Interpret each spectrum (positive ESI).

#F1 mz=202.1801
84.045 ... 18 C4H6NO+
86.061 ... 8 C4H8NO+
90.055 ... 26 C3H8NO2+
98.061 ... 11 C5H8NO+
99.045 ... 14 C5H7O2+
110.060 ... 8
111.044 ... 9
125.060 ... 13
126.055 ... 8
128.071 ... 9
140.071 ... 8
142.086 ... 13
142.159 ... 45 C9H20N+ loss of C2H4O2
202.180 ... 100 C11H24NO2+ (precursor)
Which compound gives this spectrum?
C11H24NO2+; most likely C11H23NO2 as [M+H]+. No structure assigned. Estimated probability 0.98. It comes off at 1.3 min.

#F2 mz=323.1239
188.107 ... 4 C12H14NO+
259.107 ... 6 C11H17NO6+•
260.092 ... 4 C14H14NO4+ loss of CH5NO2
261.123 ... 6 C14H17N2O3+ loss of CH2O3
263.104 ... 5 C13H15N2O4+ loss of C2H4O2
277.118 ... 14 C14H17N2O4+ loss of CH2O2
278.101 ... 6
287.102 ... 8
288.086 ... 5
305.077 ... 6
305.113 ... 33 C15H17N2O5+ loss of H2O
305.149 ... 12
306.095 ... 8
323.125 ... 100 C15H19N2O6+ (precursor)
What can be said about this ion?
Composition C15H19N2O6+; not identified further. Estimated probability 0.99. It comes off at 1.3 min.

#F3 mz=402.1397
231.103 ... 20 C14H15O3+
257.082 ... 19 C15H13O4+
259.097 ... 23 C15H15O4+
275.092 ... 31 C15H15O5+
303.087 ... 52 C16H15O6+ loss of CH9NO4
321.061 ... 26 C15H13O8+ loss of C2H11NO2
321.098 ... 61 C16H17O7+ loss of CH7NO3
331.081 ... 29
331.119 ... 21
339.110 ... 43
349.093 ... 69 C17H17O8+ loss of 2 H2O + NH3
367.065 ... 19
367.104 ... 100 C17H19O9+ loss of H2O + NH3
385.113 ... 47
Which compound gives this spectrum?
C17H24NO10+; most likely C17H20O10 as [M+NH4]+. No structure assigned. Estimated probability 0.98. It comes off at 1.3 min.

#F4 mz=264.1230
110.061 ... 2 C6H8NO+
111.044 ... 3 C6H7O2+
142.086 ... 2 C7H12NO2+
144.066 ... 11 C6H10NO3+
155.034 ... 6 C7H7O4+
169.050 ... 2 C8H9O4+ loss of C6H9N
200.107 ... 2
218.082 ... 2 C12H12NO3+ loss of C2H6O
218.117 ... 4
220.133 ... 2 C13H18NO2+ loss of CO2
236.092 ... 2 C12H14NO4+ loss of C2H4
246.077 ... 2
246.111 ... 7
264.124 ... 100 C14H18NO4+ (precursor)
Best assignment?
Composition C14H18NO4+; not identified further. Estimated probability 1.00. It comes off at 1.2 min.

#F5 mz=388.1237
217.086 ... 25 C13H13O3+
261.075 ... 26
279.088 ... 33 C14H15O6+
289.071 ... 34 C15H13O6+ loss of CH9NO4
289.107 ... 38
307.082 ... 58 C15H15O7+ loss of CH7NO3
307.118 ... 30
317.102 ... 27
325.091 ... 60
335.076 ... 60
335.113 ... 55
353.087 ... 100 C16H17O9+ loss of H2O + NH3
353.124 ... 36
371.095 ... 52
What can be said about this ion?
C16H22NO10+; most likely C16H18O10 as [M+NH4]+. No structure assigned. Estimated probability 0.93. It comes off at 1.2 min.

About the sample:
Source given for the study: environmental samples
MS platform: Q Exactive
Preparation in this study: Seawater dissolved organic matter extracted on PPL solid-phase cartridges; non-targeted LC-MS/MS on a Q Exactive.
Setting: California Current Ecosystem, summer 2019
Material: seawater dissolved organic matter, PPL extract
Extract: PPL solid-phase extraction
Dataset: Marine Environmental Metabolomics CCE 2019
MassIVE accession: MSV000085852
